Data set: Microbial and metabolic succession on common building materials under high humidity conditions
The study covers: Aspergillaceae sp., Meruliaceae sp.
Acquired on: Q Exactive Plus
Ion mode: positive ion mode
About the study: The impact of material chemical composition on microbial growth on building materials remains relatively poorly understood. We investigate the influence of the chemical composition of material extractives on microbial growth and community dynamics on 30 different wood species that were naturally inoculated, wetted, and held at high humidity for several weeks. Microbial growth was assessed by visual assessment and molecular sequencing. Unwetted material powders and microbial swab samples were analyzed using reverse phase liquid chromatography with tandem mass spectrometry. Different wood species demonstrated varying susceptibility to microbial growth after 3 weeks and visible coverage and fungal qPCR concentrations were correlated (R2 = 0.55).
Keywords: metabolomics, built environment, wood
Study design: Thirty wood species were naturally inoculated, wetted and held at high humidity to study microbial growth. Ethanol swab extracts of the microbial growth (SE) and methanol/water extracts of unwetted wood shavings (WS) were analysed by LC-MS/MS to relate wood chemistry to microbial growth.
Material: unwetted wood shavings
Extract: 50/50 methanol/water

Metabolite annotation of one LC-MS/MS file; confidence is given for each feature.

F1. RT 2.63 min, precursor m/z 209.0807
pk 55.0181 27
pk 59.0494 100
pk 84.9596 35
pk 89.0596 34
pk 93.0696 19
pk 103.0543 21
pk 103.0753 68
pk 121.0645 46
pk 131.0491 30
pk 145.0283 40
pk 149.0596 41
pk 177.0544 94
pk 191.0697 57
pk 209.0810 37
Ion formula C11H13O4+; adduct and structure open. Estimated probability 1.00.
Peak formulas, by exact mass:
  m/z 55.0181 C3H3O+
  m/z 59.0494 C3H7O+
  m/z 89.0596 C4H9O2+
  m/z 93.0696 C7H9+
  m/z 103.0543 C8H7+
  m/z 121.0645 C8H9O+ loss of C3H4O3
  m/z 131.0491 C9H7O+ loss of C2H6O3
  m/z 145.0283 C9H5O2+ loss of C2H8O2
  m/z 149.0596 C9H9O2+ loss of C2H4O2
  m/z 177.0544 C10H9O3+ loss of CH4O
  m/z 191.0697 C11H11O3+ loss of H2O
  m/z 209.0810 C11H13O4+ (precursor)

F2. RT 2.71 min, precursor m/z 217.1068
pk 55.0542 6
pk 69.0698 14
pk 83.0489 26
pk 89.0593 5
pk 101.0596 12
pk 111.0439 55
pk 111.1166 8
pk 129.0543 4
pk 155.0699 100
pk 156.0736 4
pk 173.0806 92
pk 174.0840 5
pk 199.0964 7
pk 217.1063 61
Ion formula C10H17O5+; adduct and structure open. Estimated probability 0.99.
Peak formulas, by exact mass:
  m/z 55.0542 C4H7+
  m/z 69.0698 C5H9+
  m/z 83.0489 C5H7O+
  m/z 89.0593 C4H9O2+
  m/z 101.0596 C5H9O2+
  m/z 111.0439 C6H7O2+
  m/z 111.1166 C8H15+
  m/z 129.0543 C6H9O3+ loss of C4H8O2
  m/z 155.0699 C8H11O3+ loss of C2H6O2
  m/z 173.0806 C8H13O4+ loss of C2H4O
  m/z 199.0964 C10H15O4+ loss of H2O
  m/z 217.1063 C10H17O5+ (precursor)

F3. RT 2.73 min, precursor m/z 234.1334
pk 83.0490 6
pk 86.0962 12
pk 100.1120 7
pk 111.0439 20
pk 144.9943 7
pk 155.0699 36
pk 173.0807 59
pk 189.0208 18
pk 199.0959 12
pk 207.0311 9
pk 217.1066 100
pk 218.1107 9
Ion formula C10H20NO5+; adduct and structure open. Estimated probability 1.00.
Peak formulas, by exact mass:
  m/z 83.0490 C5H7O+
  m/z 111.0439 C6H7O2+
  m/z 155.0699 C8H11O3+ loss of C2H9NO2
  m/z 173.0807 C8H13O4+ loss of C2H7NO
  m/z 199.0959 C10H15O4+ loss of H2O + NH3
  m/z 217.1066 C10H17O5+ loss of NH3

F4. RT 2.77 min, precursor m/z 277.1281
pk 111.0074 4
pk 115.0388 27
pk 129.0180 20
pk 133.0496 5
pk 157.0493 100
C12H20O7, seen as [M+H]+. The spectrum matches Triethyl citrate, CCOC(=O)CC(O)(CC(=O)OCC)C(=O)OCC (MSI level 2). (Carboxylic acids and derivatives).
Peak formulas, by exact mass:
  m/z 111.0074 C5H3O3+
  m/z 115.0388 C5H7O3+
  m/z 129.0180 C5H5O4+
  m/z 133.0496 C5H9O4+
  m/z 157.0493 C7H9O4+

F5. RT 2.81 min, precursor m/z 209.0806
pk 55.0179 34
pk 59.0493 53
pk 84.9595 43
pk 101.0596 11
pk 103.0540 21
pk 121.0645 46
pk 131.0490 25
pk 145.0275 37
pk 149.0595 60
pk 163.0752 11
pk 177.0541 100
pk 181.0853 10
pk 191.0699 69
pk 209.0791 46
Ion formula C11H13O4+; adduct and structure open. Estimated probability 1.00.
Peak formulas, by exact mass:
  m/z 55.0179 C3H3O+
  m/z 59.0493 C3H7O+
  m/z 101.0596 C5H9O2+
  m/z 103.0540 C8H7+
  m/z 121.0645 C8H9O+ loss of C3H4O3
  m/z 131.0490 C9H7O+ loss of C2H6O3
  m/z 145.0275 C9H5O2+ loss of C2H8O2
  m/z 149.0595 C9H9O2+ loss of C2H4O2
  m/z 163.0752 C10H11O2+ loss of CH2O2
  m/z 177.0541 C10H9O3+ loss of CH4O
  m/z 181.0853 C10H13O3+ loss of CO
  m/z 191.0699 C11H11O3+ loss of H2O
  m/z 209.0791 C11H13O4+ (precursor)

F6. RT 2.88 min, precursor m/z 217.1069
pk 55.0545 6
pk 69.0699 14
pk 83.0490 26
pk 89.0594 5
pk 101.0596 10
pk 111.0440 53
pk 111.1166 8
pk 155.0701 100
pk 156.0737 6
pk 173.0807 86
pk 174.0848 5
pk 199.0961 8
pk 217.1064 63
Ion formula C10H17O5+; adduct and structure open. Estimated probability 0.99.
Peak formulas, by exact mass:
  m/z 55.0545 C4H7+
  m/z 69.0699 C5H9+
  m/z 83.0490 C5H7O+
  m/z 89.0594 C4H9O2+
  m/z 101.0596 C5H9O2+
  m/z 111.0440 C6H7O2+
  m/z 111.1166 C8H15+
  m/z 155.0701 C8H11O3+ loss of C2H6O2
  m/z 173.0807 C8H13O4+ loss of C2H4O
  m/z 199.0961 C10H15O4+ loss of H2O
  m/z 217.1064 C10H17O5+ (precursor)

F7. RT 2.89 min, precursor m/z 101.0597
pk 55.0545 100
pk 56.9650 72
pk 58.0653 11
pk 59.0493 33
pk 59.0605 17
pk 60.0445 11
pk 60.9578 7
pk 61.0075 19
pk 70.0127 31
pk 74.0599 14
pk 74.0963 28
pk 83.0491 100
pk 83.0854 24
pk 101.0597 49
Ion formula C5H9O2+; adduct and structure open. Possibly formed in the source. Estimated probability 1.00.
Peak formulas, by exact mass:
  m/z 55.0545 C4H7+ loss of CH2O2
  m/z 59.0493 C3H7O+ loss of C2H2O
  m/z 83.0491 C5H7O+ loss of H2O
  m/z 101.0597 C5H9O2+ (precursor)

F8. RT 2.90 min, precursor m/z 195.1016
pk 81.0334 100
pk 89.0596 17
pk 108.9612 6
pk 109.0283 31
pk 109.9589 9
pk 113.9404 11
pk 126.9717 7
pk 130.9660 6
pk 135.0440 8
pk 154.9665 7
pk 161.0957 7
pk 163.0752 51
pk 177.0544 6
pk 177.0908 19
Ion formula C11H15O3+; adduct and structure open. Estimated probability 0.99.
Peak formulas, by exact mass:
  m/z 81.0334 C5H5O+
  m/z 109.0283 C6H5O2+ loss of C5H10O
  m/z 135.0440 C8H7O2+ loss of C3H8O
  m/z 163.0752 C10H11O2+ loss of CH4O
  m/z 177.0908 C11H13O2+ loss of H2O

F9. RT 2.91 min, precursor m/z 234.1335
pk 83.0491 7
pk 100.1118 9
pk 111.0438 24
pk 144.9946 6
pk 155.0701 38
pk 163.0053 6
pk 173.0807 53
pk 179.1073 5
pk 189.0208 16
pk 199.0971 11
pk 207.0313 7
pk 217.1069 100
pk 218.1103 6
Ion formula C10H20NO5+; adduct and structure open. Estimated probability 1.00.
Peak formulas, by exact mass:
  m/z 83.0491 C5H7O+
  m/z 111.0438 C6H7O2+
  m/z 155.0701 C8H11O3+ loss of C2H9NO2
  m/z 173.0807 C8H13O4+ loss of C2H7NO
  m/z 199.0971 C10H15O4+ loss of H2O + NH3
  m/z 217.1069 C10H17O5+ loss of NH3

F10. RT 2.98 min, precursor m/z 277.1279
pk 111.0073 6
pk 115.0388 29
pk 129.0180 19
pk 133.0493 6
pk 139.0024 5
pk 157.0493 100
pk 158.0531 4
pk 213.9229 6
Putatively Triethyl citrate (C12H20O7, [M+H]+): CCOC(=O)CC(O)(CC(=O)OCC)C(=O)OCC. Compound class: Organic acids and derivatives / Carboxylic acids and derivatives.
Peak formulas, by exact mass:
  m/z 111.0073 C5H3O3+
  m/z 115.0388 C5H7O3+
  m/z 129.0180 C5H5O4+
  m/z 133.0493 C5H9O4+
  m/z 157.0493 C7H9O4+

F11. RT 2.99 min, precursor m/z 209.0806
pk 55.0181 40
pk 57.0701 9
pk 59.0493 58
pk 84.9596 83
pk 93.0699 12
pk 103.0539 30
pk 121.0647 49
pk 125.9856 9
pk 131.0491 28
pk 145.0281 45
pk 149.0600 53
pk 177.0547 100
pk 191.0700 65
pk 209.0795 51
Ion formula C11H13O4+; adduct and structure open. Estimated probability 1.00.
Peak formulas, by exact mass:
  m/z 55.0181 C3H3O+
  m/z 57.0701 C4H9+
  m/z 59.0493 C3H7O+
  m/z 93.0699 C7H9+
  m/z 103.0539 C8H7+
  m/z 121.0647 C8H9O+ loss of C3H4O3
  m/z 131.0491 C9H7O+ loss of C2H6O3
  m/z 145.0281 C9H5O2+ loss of C2H8O2
  m/z 149.0600 C9H9O2+ loss of C2H4O2
  m/z 177.0547 C10H9O3+ loss of CH4O
  m/z 191.0700 C11H11O3+ loss of H2O
  m/z 209.0795 C11H13O4+ (precursor)
Chance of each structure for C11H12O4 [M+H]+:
  Sinapaldehyde, COc1cc(C=CC=O)cc(OC)c1O, p=0.19
  Methyl ferulate, COC(=O)C=Cc1ccc(O)c(OC)c1, p=0.06
  not listed, p=0.75

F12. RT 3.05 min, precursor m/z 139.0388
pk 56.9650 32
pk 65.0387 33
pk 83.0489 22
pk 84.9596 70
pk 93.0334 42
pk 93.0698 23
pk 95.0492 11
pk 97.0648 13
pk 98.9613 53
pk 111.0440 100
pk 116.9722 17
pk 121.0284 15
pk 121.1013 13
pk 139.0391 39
Ion formula C7H7O3+; adduct and structure open. Estimated probability 1.00.
Peak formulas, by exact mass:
  m/z 65.0387 C5H5+ loss of C2H2O3
  m/z 83.0489 C5H7O+ loss of C2O2
  m/z 93.0334 C6H5O+ loss of CH2O2
  m/z 95.0492 C6H7O+ loss of CO2
  m/z 111.0440 C6H7O2+ loss of CO
  m/z 121.0284 C7H5O2+ loss of H2O
  m/z 139.0391 C7H7O3+ (precursor)

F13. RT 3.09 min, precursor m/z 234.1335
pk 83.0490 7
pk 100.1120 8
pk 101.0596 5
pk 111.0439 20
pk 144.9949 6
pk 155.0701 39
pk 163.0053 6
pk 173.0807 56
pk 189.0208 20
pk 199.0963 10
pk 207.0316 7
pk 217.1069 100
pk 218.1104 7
Ion formula C10H20NO5+; adduct and structure open. Estimated probability 1.00.
Peak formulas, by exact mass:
  m/z 83.0490 C5H7O+
  m/z 101.0596 C5H9O2+
  m/z 111.0439 C6H7O2+
  m/z 155.0701 C8H11O3+ loss of C2H9NO2
  m/z 173.0807 C8H13O4+ loss of C2H7NO
  m/z 199.0963 C10H15O4+ loss of H2O + NH3
  m/z 217.1069 C10H17O5+ loss of NH3

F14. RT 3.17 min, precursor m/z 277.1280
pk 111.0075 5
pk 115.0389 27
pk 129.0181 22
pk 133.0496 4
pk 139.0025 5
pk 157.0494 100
[M+H]+ of Triethyl citrate (C12H20O7); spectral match. CCOC(=O)CC(O)(CC(=O)OCC)C(=O)OCC. Class: Organic acids and derivatives / Carboxylic acids and derivatives.
Peak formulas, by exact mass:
  m/z 111.0075 C5H3O3+
  m/z 115.0389 C5H7O3+
  m/z 129.0181 C5H5O4+
  m/z 133.0496 C5H9O4+
  m/z 157.0494 C7H9O4+

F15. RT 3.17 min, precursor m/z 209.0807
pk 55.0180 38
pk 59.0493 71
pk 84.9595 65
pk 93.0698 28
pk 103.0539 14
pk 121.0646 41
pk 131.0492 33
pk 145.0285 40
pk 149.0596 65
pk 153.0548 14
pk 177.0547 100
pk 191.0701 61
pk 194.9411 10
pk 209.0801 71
Ion formula C11H13O4+; adduct and structure open. Estimated probability 1.00.
Peak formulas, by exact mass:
  m/z 55.0180 C3H3O+
  m/z 59.0493 C3H7O+
  m/z 93.0698 C7H9+
  m/z 103.0539 C8H7+
  m/z 121.0646 C8H9O+ loss of C3H4O3
  m/z 131.0492 C9H7O+ loss of C2H6O3
  m/z 145.0285 C9H5O2+ loss of C2H8O2
  m/z 149.0596 C9H9O2+ loss of C2H4O2
  m/z 153.0548 C8H9O3+ loss of C3H4O
  m/z 177.0547 C10H9O3+ loss of CH4O
  m/z 191.0701 C11H11O3+ loss of H2O
  m/z 209.0801 C11H13O4+ (precursor)

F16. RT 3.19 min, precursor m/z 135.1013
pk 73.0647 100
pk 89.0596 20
Ion formula C6H15O3+; adduct and structure open. Likely class: Organooxygen compounds. Estimated probability 1.00.
Peak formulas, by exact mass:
  m/z 73.0647 C4H9O+ loss of C2H6O2
  m/z 89.0596 C4H9O2+ loss of C2H6O

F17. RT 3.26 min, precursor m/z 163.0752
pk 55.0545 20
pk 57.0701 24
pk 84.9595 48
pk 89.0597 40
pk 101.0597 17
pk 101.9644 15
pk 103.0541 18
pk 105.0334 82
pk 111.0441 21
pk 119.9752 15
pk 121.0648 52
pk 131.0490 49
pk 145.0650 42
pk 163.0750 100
Ion formula C10H11O2+; adduct and structure open. Possibly formed in the source. Estimated probability 1.00.
Peak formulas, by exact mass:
  m/z 55.0545 C4H7+
  m/z 103.0541 C8H7+ loss of C2H4O2
  m/z 105.0334 C7H5O+ loss of C3H6O
  m/z 111.0441 C6H7O2+ loss of C4H4
  m/z 121.0648 C8H9O+ loss of C2H2O
  m/z 131.0490 C9H7O+ loss of CH4O
  m/z 145.0650 C10H9O+ loss of H2O
  m/z 163.0750 C10H11O2+ (precursor)

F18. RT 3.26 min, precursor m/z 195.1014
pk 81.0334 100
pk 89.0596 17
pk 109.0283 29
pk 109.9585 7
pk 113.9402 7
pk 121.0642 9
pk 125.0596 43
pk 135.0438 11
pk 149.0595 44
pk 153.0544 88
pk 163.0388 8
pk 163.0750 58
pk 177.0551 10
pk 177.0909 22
Ion formula C11H15O3+; adduct and structure open. Estimated probability 1.00.
Peak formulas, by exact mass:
  m/z 81.0334 C5H5O+
  m/z 109.0283 C6H5O2+ loss of C5H10O
  m/z 121.0642 C8H9O+ loss of C3H6O2
  m/z 125.0596 C7H9O2+ loss of C4H6O
  m/z 135.0438 C8H7O2+ loss of C3H8O
  m/z 149.0595 C9H9O2+ loss of C2H6O
  m/z 153.0544 C8H9O3+ loss of C3H6
  m/z 163.0750 C10H11O2+ loss of CH4O
  m/z 177.0909 C11H13O2+ loss of H2O

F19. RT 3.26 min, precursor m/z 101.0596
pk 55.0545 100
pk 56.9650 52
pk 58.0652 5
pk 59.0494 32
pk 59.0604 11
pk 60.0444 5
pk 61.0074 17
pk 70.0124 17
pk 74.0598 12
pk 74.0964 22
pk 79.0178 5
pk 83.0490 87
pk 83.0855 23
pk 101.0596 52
C5H9O2+; most likely C5H8O2 as [M+H]+. No structure assigned. Estimated probability 0.97.
Peak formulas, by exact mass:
  m/z 55.0545 C4H7+ loss of CH2O2
  m/z 59.0494 C3H7O+ loss of C2H2O
  m/z 83.0490 C5H7O+ loss of H2O
  m/z 101.0596 C5H9O2+ (precursor)
Chance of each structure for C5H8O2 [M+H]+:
  Acetylacetone, CC(=O)CC(C)=O, p=0.13
  4-Oxopentanal, CC(=O)CCC=O, p=0.11
  Glutaraldehyde, O=CCCCC=O, p=0.07
  5-valerolactone, O=C1CCCCO1, p=0.06
  not listed, p=0.63

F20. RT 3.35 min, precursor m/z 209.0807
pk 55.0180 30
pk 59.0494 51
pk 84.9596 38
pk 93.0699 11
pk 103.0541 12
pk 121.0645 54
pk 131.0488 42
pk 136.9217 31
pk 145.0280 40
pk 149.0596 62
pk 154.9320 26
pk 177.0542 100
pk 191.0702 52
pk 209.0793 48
Level 3: C11H12O4 | [M+H]+ | Sinapaldehyde or isomer | COc1cc(C=CC=O)cc(OC)c1O. Compound class: Benzenoids / Phenols.
Peak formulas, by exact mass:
  m/z 55.0180 C3H3O+
  m/z 93.0699 C7H9+
  m/z 103.0541 C8H7+
  m/z 121.0645 C8H9O+ loss of C3H4O3
  m/z 131.0488 C9H7O+ loss of C2H6O3
  m/z 145.0280 C9H5O2+ loss of C2H8O2
  m/z 149.0596 C9H9O2+ loss of C2H4O2
  m/z 177.0542 C10H9O3+ loss of CH4O
  m/z 191.0702 C11H11O3+ loss of H2O
  m/z 209.0793 C11H13O4+ (precursor)

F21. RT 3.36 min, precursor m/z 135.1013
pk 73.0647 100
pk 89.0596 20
Ion formula C6H15O3+; adduct and structure open. Likely class: Organooxygen compounds. Estimated probability 1.00.
Peak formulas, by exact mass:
  m/z 73.0647 C4H9O+ loss of C2H6O2
  m/z 89.0596 C4H9O2+ loss of C2H6O

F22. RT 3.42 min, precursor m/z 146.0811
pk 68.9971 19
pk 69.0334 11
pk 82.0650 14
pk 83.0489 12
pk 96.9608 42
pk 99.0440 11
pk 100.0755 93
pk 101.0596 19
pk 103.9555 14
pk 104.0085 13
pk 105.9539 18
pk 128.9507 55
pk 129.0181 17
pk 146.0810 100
C6H12NO3+; most likely C6H11NO3 as [M+H]+. No structure assigned. Likely class: Carboxylic acids and derivatives. Estimated probability 0.92.
Peak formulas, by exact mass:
  m/z 68.9971 C3HO2+ loss of C3H11NO
  m/z 69.0334 C4H5O+ loss of C2H7NO2
  m/z 82.0650 C5H8N+ loss of CH2O2 + H2O
  m/z 83.0489 C5H7O+ loss of CH5NO2
  m/z 99.0440 C5H7O2+ loss of CH5NO
  m/z 100.0755 C5H10NO+ loss of CH2O2
  m/z 101.0596 C5H9O2+ loss of CH3NO
  m/z 146.0810 C6H12NO3+ (precursor)

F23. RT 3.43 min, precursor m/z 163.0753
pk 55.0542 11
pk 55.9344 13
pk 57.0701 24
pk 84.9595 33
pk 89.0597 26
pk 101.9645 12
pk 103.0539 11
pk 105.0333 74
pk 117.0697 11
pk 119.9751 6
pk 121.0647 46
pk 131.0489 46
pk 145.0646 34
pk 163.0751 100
Ion formula C10H11O2+; adduct and structure open. Estimated probability 1.00.
Peak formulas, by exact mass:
  m/z 55.0542 C4H7+
  m/z 103.0539 C8H7+ loss of C2H4O2
  m/z 105.0333 C7H5O+ loss of C3H6O
  m/z 117.0697 C9H9+ loss of CH2O2
  m/z 121.0647 C8H9O+ loss of C2H2O
  m/z 131.0489 C9H7O+ loss of CH4O
  m/z 145.0646 C10H9O+ loss of H2O
  m/z 163.0751 C10H11O2+ (precursor)

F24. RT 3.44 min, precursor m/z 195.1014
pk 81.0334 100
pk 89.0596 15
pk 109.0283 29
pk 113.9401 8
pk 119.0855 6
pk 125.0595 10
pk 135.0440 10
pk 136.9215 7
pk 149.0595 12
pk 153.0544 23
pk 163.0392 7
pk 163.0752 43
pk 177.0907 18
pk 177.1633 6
Ion formula C11H15O3+; adduct and structure open. Estimated probability 0.99.
Peak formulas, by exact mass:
  m/z 81.0334 C5H5O+
  m/z 109.0283 C6H5O2+ loss of C5H10O
  m/z 119.0855 C9H11+ loss of C2H4O3
  m/z 125.0595 C7H9O2+ loss of C4H6O
  m/z 135.0440 C8H7O2+ loss of C3H8O
  m/z 149.0595 C9H9O2+ loss of C2H6O
  m/z 153.0544 C8H9O3+ loss of C3H6
  m/z 163.0752 C10H11O2+ loss of CH4O
  m/z 177.0907 C11H13O2+ loss of H2O

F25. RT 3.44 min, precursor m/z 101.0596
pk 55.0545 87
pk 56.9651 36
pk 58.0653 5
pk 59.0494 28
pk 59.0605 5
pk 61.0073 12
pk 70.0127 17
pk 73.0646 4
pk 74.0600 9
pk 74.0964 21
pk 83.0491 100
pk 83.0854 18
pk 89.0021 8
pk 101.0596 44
Ion formula C5H9O2+; adduct and structure open. Possibly formed in the source. Estimated probability 1.00.
Peak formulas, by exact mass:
  m/z 55.0545 C4H7+ loss of CH2O2
  m/z 59.0494 C3H7O+ loss of C2H2O
  m/z 73.0646 C4H9O+ loss of CO
  m/z 83.0491 C5H7O+ loss of H2O
  m/z 101.0596 C5H9O2+ (precursor)

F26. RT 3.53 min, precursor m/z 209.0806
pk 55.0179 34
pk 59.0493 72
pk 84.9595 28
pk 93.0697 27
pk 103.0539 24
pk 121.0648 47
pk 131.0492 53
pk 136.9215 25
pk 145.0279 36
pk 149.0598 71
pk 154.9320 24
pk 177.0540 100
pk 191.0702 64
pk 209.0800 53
Ion formula C11H13O4+; adduct and structure open. Estimated probability 1.00.
Peak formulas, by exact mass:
  m/z 55.0179 C3H3O+
  m/z 59.0493 C3H7O+
  m/z 93.0697 C7H9+
  m/z 103.0539 C8H7+
  m/z 121.0648 C8H9O+ loss of C3H4O3
  m/z 131.0492 C9H7O+ loss of C2H6O3
  m/z 145.0279 C9H5O2+ loss of C2H8O2
  m/z 149.0598 C9H9O2+ loss of C2H4O2
  m/z 177.0540 C10H9O3+ loss of CH4O
  m/z 191.0702 C11H11O3+ loss of H2O
  m/z 209.0800 C11H13O4+ (precursor)
Chance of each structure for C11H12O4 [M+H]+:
  Sinapaldehyde, COc1cc(C=CC=O)cc(OC)c1O, p=0.19
  Methyl ferulate, COC(=O)C=Cc1ccc(O)c(OC)c1, p=0.06
  not listed, p=0.75

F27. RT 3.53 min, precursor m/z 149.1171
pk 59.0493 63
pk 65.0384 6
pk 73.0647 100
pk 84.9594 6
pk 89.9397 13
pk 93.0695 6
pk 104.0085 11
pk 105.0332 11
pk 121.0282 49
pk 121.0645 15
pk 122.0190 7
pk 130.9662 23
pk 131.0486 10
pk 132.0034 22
C7H17O3+; most likely C7H16O3 as [M+H]+. No structure assigned. Likely class: Organooxygen compounds. Estimated probability 0.98.
Peak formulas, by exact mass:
  m/z 59.0493 C3H7O+ loss of C4H10O2
  m/z 65.0384 C5H5+ loss of C2H12O3
  m/z 73.0647 C4H9O+ loss of C3H8O2

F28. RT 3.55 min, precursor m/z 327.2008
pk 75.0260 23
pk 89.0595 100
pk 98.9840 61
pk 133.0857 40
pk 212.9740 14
heptaethylene glycol, OCCOCCOCCOCCOCCOCCOCCO; C14H30O8, [M+H]+. No standard was run. Likely class: Organooxygen compounds. Estimated probability 0.92.
Peak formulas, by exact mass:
  m/z 89.0595 C4H9O2+
  m/z 133.0857 C6H13O3+
Chance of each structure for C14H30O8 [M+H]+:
  heptaethylene glycol, OCCOCCOCCOCCOCCOCCOCCO, p=0.92
  not listed, p=0.08

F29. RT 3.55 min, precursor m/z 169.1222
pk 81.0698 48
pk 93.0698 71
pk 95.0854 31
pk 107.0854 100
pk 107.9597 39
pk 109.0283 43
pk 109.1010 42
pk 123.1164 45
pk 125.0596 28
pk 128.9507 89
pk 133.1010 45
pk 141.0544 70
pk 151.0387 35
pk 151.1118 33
C10H17O2+; most likely C10H16O2 as [M+H]+. No structure assigned. Estimated probability 0.93.
Peak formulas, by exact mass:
  m/z 81.0698 C6H9+ loss of C4H8O2
  m/z 93.0698 C7H9+ loss of C3H8O2
  m/z 95.0854 C7H11+ loss of C3H6O2
  m/z 107.0854 C8H11+ loss of C2H6O2
  m/z 109.1010 C8H13+ loss of C2H4O2
  m/z 123.1164 C9H15+ loss of CH2O2
  m/z 125.0596 C7H9O2+ loss of C3H8
  m/z 133.1010 C10H13+ loss of 2 H2O
  m/z 151.1118 C10H15O+ loss of H2O

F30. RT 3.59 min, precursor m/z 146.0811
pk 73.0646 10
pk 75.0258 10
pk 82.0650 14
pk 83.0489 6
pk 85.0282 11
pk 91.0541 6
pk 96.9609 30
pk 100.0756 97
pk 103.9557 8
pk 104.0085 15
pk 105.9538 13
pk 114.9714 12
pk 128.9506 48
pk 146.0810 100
C6H12NO3+; most likely C6H11NO3 as [M+H]+. No structure assigned. Likely class: Carboxylic acids and derivatives. Estimated probability 0.93.
Peak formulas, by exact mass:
  m/z 73.0646 C4H9O+ loss of C2H3NO2
  m/z 82.0650 C5H8N+ loss of CH2O2 + H2O
  m/z 83.0489 C5H7O+ loss of CH5NO2
  m/z 85.0282 C4H5O2+ loss of C2H7NO
  m/z 100.0756 C5H10NO+ loss of CH2O2
  m/z 146.0810 C6H12NO3+ (precursor)
